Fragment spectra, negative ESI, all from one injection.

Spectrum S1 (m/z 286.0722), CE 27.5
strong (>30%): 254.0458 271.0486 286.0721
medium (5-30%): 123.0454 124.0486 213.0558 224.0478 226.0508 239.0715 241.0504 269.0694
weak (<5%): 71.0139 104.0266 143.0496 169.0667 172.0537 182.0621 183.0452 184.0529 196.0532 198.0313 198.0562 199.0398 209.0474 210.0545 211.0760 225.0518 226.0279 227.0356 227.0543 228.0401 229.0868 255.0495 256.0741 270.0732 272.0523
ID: Composition C15H12NO5-; not identified further.

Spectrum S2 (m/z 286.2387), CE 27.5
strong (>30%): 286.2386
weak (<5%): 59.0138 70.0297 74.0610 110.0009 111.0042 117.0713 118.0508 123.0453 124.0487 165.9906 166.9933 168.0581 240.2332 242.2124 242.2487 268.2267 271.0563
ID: Composition C16H32NO3-; not identified further.

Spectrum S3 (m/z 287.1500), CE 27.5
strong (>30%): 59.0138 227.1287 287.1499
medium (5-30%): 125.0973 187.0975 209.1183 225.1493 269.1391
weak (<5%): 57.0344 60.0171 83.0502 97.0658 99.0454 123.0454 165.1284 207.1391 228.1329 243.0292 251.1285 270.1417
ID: Composition C14H23O6-; not identified further.

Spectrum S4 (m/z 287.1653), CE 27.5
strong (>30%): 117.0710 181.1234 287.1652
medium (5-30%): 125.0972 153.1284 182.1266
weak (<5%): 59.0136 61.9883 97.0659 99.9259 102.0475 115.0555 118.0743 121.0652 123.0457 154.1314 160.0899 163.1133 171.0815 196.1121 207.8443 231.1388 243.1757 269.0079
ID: C18H23O3-; most likely C18H24O3 as [M-H]-. No structure assigned.

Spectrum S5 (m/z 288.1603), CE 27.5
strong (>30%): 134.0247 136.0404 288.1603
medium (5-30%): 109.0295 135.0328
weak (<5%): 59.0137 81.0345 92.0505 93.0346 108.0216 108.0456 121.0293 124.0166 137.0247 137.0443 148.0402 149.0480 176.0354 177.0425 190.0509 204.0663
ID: C17H22NO3-; most likely C17H23NO3 as [M-H]-. No structure assigned.

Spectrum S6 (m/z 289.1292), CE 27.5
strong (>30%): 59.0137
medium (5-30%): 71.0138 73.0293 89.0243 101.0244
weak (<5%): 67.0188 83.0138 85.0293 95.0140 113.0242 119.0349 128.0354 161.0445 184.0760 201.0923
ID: C13H21O7-; most likely C13H22O7 as [M-H]-. No structure assigned.

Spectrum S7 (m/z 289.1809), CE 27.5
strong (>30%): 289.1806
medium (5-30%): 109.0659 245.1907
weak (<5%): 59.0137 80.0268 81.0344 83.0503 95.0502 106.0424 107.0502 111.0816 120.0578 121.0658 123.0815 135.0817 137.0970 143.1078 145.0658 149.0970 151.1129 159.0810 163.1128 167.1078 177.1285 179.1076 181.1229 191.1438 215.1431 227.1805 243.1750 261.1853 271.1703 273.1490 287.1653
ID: C18H25O3-; most likely C18H26O3 as [M-H]-. No structure assigned.

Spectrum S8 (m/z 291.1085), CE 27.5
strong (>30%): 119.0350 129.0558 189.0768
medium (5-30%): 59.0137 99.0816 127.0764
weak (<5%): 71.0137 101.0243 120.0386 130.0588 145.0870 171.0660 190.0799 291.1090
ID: C12H19O8-; most likely C12H20O8 as [M-H]-. No structure assigned.

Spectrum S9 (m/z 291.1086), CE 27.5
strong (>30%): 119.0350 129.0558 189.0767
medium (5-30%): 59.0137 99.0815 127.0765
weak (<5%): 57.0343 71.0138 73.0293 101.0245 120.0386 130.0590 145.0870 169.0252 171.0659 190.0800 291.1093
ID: C12H19O8-; most likely C12H20O8 as [M-H]-. No structure assigned.

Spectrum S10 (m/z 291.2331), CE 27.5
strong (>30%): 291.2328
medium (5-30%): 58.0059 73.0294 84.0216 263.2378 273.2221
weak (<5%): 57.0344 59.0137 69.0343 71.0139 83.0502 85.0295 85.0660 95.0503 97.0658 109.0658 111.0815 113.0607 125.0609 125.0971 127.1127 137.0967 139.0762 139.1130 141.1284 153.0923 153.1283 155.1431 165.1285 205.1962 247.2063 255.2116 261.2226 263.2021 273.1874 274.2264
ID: C19H31O2-; most likely C19H32O2 as [M-H]-. No structure assigned.

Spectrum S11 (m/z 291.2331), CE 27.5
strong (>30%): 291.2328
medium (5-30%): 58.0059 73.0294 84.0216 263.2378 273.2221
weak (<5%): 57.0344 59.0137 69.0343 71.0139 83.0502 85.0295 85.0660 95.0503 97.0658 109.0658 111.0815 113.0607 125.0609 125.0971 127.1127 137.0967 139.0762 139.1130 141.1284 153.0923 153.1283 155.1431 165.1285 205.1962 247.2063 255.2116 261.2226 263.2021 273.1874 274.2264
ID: C19H31O2-; most likely C19H32O2 as [M-H]-. No structure assigned.

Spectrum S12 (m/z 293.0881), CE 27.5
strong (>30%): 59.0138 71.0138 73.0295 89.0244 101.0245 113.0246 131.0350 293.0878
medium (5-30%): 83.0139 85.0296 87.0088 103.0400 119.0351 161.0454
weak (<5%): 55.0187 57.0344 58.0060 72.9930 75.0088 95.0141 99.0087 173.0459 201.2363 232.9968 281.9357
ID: C11H17O9-; most likely C11H18O9 as [M-H]-. No structure assigned. Likely class: Organooxygen compounds.

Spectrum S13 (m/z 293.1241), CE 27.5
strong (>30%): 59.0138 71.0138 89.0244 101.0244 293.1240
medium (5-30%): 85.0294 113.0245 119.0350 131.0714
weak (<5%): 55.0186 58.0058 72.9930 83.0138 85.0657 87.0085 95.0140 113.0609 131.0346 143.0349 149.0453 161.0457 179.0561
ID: Composition C12H21O8-; not identified further. Likely class: Fatty Acyls.

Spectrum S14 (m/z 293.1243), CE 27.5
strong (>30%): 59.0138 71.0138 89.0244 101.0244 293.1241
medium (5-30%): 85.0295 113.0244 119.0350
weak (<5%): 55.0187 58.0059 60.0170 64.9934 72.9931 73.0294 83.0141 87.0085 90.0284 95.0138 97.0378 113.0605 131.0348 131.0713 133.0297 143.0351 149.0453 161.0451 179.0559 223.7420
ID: Composition C12H21O8-; not identified further. Likely class: Fatty Acyls.

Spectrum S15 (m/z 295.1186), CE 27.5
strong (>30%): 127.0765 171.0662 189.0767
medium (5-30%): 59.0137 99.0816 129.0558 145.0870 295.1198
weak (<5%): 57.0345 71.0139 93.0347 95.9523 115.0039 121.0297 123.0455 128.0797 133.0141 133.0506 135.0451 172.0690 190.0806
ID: C15H19O6-; most likely C15H20O6 as [M-H]-. No structure assigned. Likely class: Benzene and substituted derivatives.
Candidates for C15H20O6 [M-H]-, with the chance of each: CC(C)CC(O)(CC(=O)O)C(=O)OCc1ccc(O)cc1 (in silico) (0.08); 2,3-diethyl-2-[(2-hydroxyphenyl)methoxy]butanedioic acid, CCC(C(=O)O)C(CC)(OCc1ccccc1O)C(=O)O (0.06); CCC(C)C(O)(CC(=O)OCc1ccc(O)cc1)C(=O)O (in silico) (0.03); other (0.83)

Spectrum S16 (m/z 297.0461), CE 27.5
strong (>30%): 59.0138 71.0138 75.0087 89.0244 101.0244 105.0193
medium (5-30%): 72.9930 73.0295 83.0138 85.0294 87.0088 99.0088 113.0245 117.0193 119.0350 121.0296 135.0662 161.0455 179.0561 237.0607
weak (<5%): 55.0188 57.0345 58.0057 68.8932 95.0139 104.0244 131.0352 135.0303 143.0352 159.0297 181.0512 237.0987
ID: Tentative composition C9H13O11-.

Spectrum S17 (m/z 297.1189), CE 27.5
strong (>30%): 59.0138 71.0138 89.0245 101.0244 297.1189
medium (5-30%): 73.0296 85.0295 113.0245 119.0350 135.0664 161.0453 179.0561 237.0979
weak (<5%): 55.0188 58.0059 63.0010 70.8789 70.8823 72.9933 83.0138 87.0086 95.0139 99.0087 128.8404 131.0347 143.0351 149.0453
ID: Composition C11H21O9-; not identified further.

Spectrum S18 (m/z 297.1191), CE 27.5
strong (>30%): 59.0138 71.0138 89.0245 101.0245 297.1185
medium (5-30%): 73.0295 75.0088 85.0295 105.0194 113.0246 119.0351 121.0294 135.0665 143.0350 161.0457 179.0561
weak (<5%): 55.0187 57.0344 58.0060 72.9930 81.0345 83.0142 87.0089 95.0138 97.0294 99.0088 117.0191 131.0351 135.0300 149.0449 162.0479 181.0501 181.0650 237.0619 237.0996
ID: Composition C11H21O9-; not identified further.

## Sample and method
Species named by the depositors: Bletilla striata
Instrument: Q Exactive
Project: Reference metabolome of Bletilla striata, several tissues, redundant spectra removed
